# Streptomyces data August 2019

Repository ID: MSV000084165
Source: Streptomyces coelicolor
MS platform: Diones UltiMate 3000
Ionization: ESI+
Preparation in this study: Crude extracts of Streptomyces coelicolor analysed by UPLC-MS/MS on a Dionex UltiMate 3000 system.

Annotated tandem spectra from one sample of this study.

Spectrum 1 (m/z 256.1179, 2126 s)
142.0494	11	C6H8NO3+
154.0492	21	C7H8NO3+
168.0653	7	C8H10NO3+
168.1024	3
210.1117	100	C11H16NO3+
Assignment: Likely formula C12H17NO5 ([M+H]+, ion C12H18NO5+). Class: Carboxylic acids and derivatives. Estimated probability 0.99.

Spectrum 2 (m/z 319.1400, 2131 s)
69.0705	4	C5H9+
84.1125	2
170.0788	5
178.0605	13	C8H8N3O2+
187.0624	3
205.0712	80	C9H9N4O2+
206.0554	24	C9H8N3O3+
217.0722	4
237.7319	2
255.1228	8	C14H15N4O+
273.1335	100	C14H17N4O2+
319.1408	4	C15H19N4O4+ precursor
Assignment: Likely formula C15H18N4O4 ([M+H]+, ion C15H19N4O4+). Class: Carboxylic acids and derivatives. Estimated probability 0.99.
Possible structures for C15H18N4O4 [M+H]+ (probability): 0.15 CCC(C)C(NC(=O)c1ccc2nc(C)[nH]c(=O)c2n1)C(=O)O (in silico); 0.85 none of these

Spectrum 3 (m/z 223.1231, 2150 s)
50.9025	3
83.0497	7
86.0034	3
127.0390	6
133.8845	4
147.9309	3
168.0802	21	C12H10N+
169.0752	5	C11H9N2+
182.0956	5	C13H12N+
183.1036	94	C13H13N+•
196.1115	100	C14H14N+
223.1222	49	C15H15N2+ precursor
Assignment: Likely formula C15H14N2 ([M+H]+, ion C15H15N2+). Estimated probability 0.98.

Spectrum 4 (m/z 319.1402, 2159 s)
178.0604	10	C8H8N3O2+
205.0727	3
206.0551	23	C9H8N3O3+
217.0713	7	C10H9N4O2+
255.1236	3
273.1334	100	C14H17N4O2+
319.1396	8	C15H19N4O4+ precursor
Assignment: Likely formula C15H18N4O4 ([M+H]+, ion C15H19N4O4+). Class: Carboxylic acids and derivatives. Estimated probability 0.97.
Possible structures for C15H18N4O4 [M+H]+ (probability): 0.15 CCC(C)C(NC(=O)c1ccc2nc(C)[nH]c(=O)c2n1)C(=O)O (in silico); 0.85 none of these

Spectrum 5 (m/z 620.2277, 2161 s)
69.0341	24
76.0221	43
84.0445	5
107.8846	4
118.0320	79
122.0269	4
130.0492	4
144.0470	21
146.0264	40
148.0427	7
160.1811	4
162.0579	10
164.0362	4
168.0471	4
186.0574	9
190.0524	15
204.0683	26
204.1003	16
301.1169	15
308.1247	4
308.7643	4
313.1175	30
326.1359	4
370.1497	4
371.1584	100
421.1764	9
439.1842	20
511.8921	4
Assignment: Not annotated.

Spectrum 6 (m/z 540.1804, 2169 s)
88.0397	3
130.0499	6	C5H8NO3+
248.0749	3
250.0865	3
256.0789	3
262.0882	3
281.1277	4	C17H17N2O2+
300.0674	7	C16H14NO3S+
317.0922	4
318.0776	3
331.1408	8
333.1218	4
333.1587	3
335.1021	3
335.1394	4
349.1523	11	C21H21N2O3+
351.1324	11	C20H19N2O4+
359.1379	35	C22H19N2O3+
365.1308	4	C21H21N2O2S+
373.1355	7	C23H21N2OS+
377.1480	100	C22H21N2O4+
391.1461	13	C23H23N2O2S+
407.1422	3
409.1198	16
411.1364	8	C22H23N2O4S+
417.1263	4	C24H21N2O3S+
435.1375	5	C24H23N2O4S+
494.1725	3
Assignment: Likely formula C27H29N3O7S ([M+H]+, ion C27H30N3O7S+). Estimated probability 0.95.

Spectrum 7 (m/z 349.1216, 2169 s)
69.0341	5	C4H5O+
95.1215	4
130.0494	12	C5H8NO3+
162.0213	24	C5H8NO3S+
168.0806	4
169.0879	5
175.0444	5
176.0520	19	C10H10NS+
178.0679	31	C10H12NS+
186.0925	4
187.0981	11	C12H13NO+•
188.1062	18	C12H14NO+
202.0680	17	C12H12NS+
218.0629	38	C12H12NOS+
220.0784	100	C12H14NOS+
230.0640	5	C13H12NOS+
244.0797	5	C14H14NOS+
249.8578	4
289.0997	5	C15H17N2O2S+
307.1089	6	C15H19N2O3S+
Assignment: Likely formula C17H20N2O4S ([M+H]+, ion C17H21N2O4S+). Estimated probability 0.92.

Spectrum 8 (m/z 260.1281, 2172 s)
59.9786	4
86.0605	12	C4H8NO+
107.0075	5
129.0686	9	C10H9+
157.0647	5	C11H9O+
159.9698	5
174.0909	10	C11H12NO+
214.1219	100	C14H16NO+
224.1060	7	C15H14NO+
242.1168	68	C15H16NO2+
255.2278	5
Assignment: Likely formula C15H17NO3 ([M+H]+, ion C15H18NO3+). Estimated probability 0.88.

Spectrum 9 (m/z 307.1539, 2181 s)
55.0551	3
91.8837	3
111.0074	7	C5H3O3+
121.0650	4	C8H9O+
133.0642	5	C9H9O+
135.1162	15	C10H15+
139.0376	4
149.1323	12	C11H17+
151.0744	5	C9H11O2+
157.0492	18	C7H9O4+
159.1164	15	C12H15+
163.1111	4
177.0542	3
177.1269	13	C12H17O+
179.1436	3
181.0489	44	C9H9O4+
187.1111	8	C13H15O+
195.0639	3
205.1214	12	C13H17O2+
219.0638	7	C12H11O4+
221.1162	3
223.1319	29	C13H19O3+
229.1206	3
241.1425	100	C13H21O4+
247.1315	10	C15H19O3+
265.1436	18	C15H21O4+
289.1422	6	C17H21O4+
307.1513	15	C17H23O5+ precursor
Assignment: Ion formula C17H23O5+; adduct and structure open. Estimated probability 1.00.

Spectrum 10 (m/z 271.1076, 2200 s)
169.0758	3
211.0857	33	C13H11N2O+
229.0963	50	C13H13N2O2+
239.0809	5	C14H11N2O2+
253.0962	3
257.0909	100	C14H13N2O3+
271.1066	24	C15H15N2O3+ precursor
Assignment: Likely formula C15H14N2O3 ([M+H]+, ion C15H15N2O3+). Estimated probability 1.00.
Possible structures for C15H14N2O3 [M+H]+ (probability): 0.14 Sphecoline C, COC(=O)c1cc2c([nH]c3ccccc32)c(C(C)O)n1; 0.04 COC(=O)c1cc2c([nH]c3ccccc32)c(CCO)n1 (in silico); 0.82 none of these

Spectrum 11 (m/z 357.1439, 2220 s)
65.9786	5
71.0497	7	C4H7O+
119.8361	5
153.1915	5
167.9832	5
251.0805	79	C15H11N2O2+
252.0869	8	C12H14NO5+
253.0964	13	C15H13N2O2+
269.0911	100	C15H13N2O3+
287.1017	66	C15H15N2O4+
293.1272	7	C18H17N2O2+
321.1224	20	C19H17N2O3+
339.1326	57	C19H19N2O4+
357.1428	6	C19H21N2O5+ precursor
Assignment: Likely formula C19H20N2O5 ([M+H]+, ion C19H21N2O5+). Estimated probability 0.90.

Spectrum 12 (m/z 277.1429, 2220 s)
56.0745	4
64.8972	3
76.0860	4
91.8771	4
93.0713	5
185.0952	7	C13H13O+
199.1108	40	C14H15O+
208.0875	5
213.1268	8	C15H17O+
223.1116	12	C16H15O+
241.1215	52	C16H17O2+
259.1319	100	C16H19O3+
277.1424	5	C16H21O4+ precursor
Assignment: Likely formula C16H20O4 ([M+H]+, ion C16H21O4+). Estimated probability 0.89.

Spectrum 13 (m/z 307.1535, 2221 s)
95.0857	3
107.0857	3
109.1012	4	C8H13+
111.0076	13	C5H3O3+
133.0646	4
133.1009	5	C10H13+
135.1164	16	C10H15+
139.0385	5	C7H7O3+
144.0440	4
149.0592	4
149.1318	13	C11H17+
151.0750	4	C9H11O2+
157.0490	19	C7H9O4+
159.1162	15	C12H15+
163.1114	6	C11H15O+
177.0540	5	C10H9O3+
177.1269	17	C12H17O+
181.0488	50	C9H9O4+
187.1107	9	C13H15O+
195.0650	5	C10H11O4+
205.1218	16	C13H17O2+
219.0648	7	C12H11O4+
223.1320	42	C13H19O3+
241.1424	100	C13H21O4+
247.1325	11	C15H19O3+
265.1424	21	C15H21O4+
289.1413	6	C17H21O4+
307.1521	17	C17H23O5+ precursor
Assignment: Ion formula C17H23O5+; adduct and structure open. Estimated probability 1.00.

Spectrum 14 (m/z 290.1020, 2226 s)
101.0233	6	C4H5O3+
144.0802	8	C10H10N+
188.0699	3
244.0959	100	C14H14NO3+
244.1320	15
Assignment: Likely formula C15H15NO5 ([M+H]+, ion C15H16NO5+). Estimated probability 0.97.

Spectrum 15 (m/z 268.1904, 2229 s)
81.0704	10	C6H9+
93.0701	11	C7H9+
95.0859	13	C7H11+
99.0806	9	C6H11O+
110.0600	12	C6H8NO+
111.0441	21	C6H7O2+
119.0856	8	C9H11+
131.0853	13	C10H11+
133.1008	13	C10H13+
138.0908	24	C8H12NO+
145.1007	7	C11H13+
147.1158	10	C11H15+
151.0750	9	C9H11O2+
157.1008	18	C12H13+
171.1164	12	C13H15+
173.1319	53	C13H17+
175.1108	18	C12H15O+
187.1473	25	C14H19+
191.1420	23	C13H19O+
197.1316	18	C15H17+
205.1579	11	C14H21O+
215.1425	53	C15H19O+
223.1679	13	C14H23O2+
232.1691	32	C15H22NO+
233.1528	100	C15H21O2+
250.1792	83	C15H24NO2+
251.1638	27	C15H23O3+
268.1898	19	C15H26NO3+ precursor
Assignment: Likely formula C15H25NO3 ([M+H]+, ion C15H26NO3+). Estimated probability 0.84.

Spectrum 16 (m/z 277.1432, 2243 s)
57.0552	4
113.9790	4
185.0957	14	C13H13O+
199.1110	11	C14H15O+
207.1687	4
210.1096	5
213.1268	13	C15H17O+
217.0840	5	C13H13O3+
223.1115	18	C16H15O+
241.1211	51	C16H17O2+
259.1318	100	C16H19O3+
Assignment: Likely formula C16H20O4 ([M+H]+, ion C16H21O4+). Estimated probability 0.89.

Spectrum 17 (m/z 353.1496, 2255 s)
63.0709	4
94.0289	8	C5H4NO+
94.0656	8	C6H8N+
111.9734	4
130.0650	10	C9H8N+
144.0808	4	C10H10N+
162.0544	6	C9H8NO2+
170.0968	4	C12H12N+
172.0748	12	C11H10NO+
176.0699	24	C10H10NO2+
188.0697	9	C11H10NO2+
190.0861	27	C11H12NO2+
194.0806	100	C10H12NO3+
203.1711	4
206.0808	20	C11H12NO3+
210.1117	74	C11H16NO3+
218.0802	77	C12H12NO3+
236.0914	21	C12H14NO4+
238.0848	21	C15H12NO2+
305.1272	27	C19H17N2O2+
317.1277	5	C20H17N2O2+
Assignment: Likely formula C20H20N2O4 ([M+H]+, ion C20H21N2O4+). Estimated probability 0.93.

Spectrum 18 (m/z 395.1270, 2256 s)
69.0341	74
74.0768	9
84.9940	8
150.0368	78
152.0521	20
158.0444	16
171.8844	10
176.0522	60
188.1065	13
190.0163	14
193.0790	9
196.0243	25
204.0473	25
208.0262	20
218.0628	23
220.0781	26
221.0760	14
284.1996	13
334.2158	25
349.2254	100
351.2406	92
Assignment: Unassigned.

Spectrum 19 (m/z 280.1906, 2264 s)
74.1006	3
85.9898	2
141.8430	2
145.1006	3
175.0060	3
178.0855	5	C10H12NO2+
210.1843	12	C13H24NO+
220.1695	4
234.1833	4	C15H24NO+
238.1793	100	C14H24NO2+
252.1947	3
262.1785	20	C16H24NO2+
280.1895	27	C16H26NO3+ precursor
Assignment: Likely formula C16H25NO3 ([M+H]+, ion C16H26NO3+). Estimated probability 0.96.

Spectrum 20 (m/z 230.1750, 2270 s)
53.0021	2
55.0553	3
67.0548	6	C5H7+
69.0706	5	C5H9+
81.0702	5	C6H9+
83.0860	6	C6H11+
91.8838	4
93.0703	4	C7H9+
95.0856	4
100.0762	4	C5H10NO+
109.1010	5	C8H13+
111.0805	4	C7H11O+
115.9840	3
124.1255	3
149.1319	24	C11H17+
166.1585	30	C11H20N+
167.1425	13	C11H19O+
184.1693	10	C11H22NO+
212.1637	100	C12H22NO2+
213.1469	5	C12H21O3+
Assignment: Likely formula C12H23NO3 ([M+H]+, ion C12H24NO3+). Class: Fatty Acyls. Estimated probability 0.96.
Possible structures for C12H23NO3 [M+H]+ (probability): 0.21 12-amino-12-oxododecanoic acid, NC(=O)CCCCCCCCCCC(=O)O (in silico); 0.79 none of these
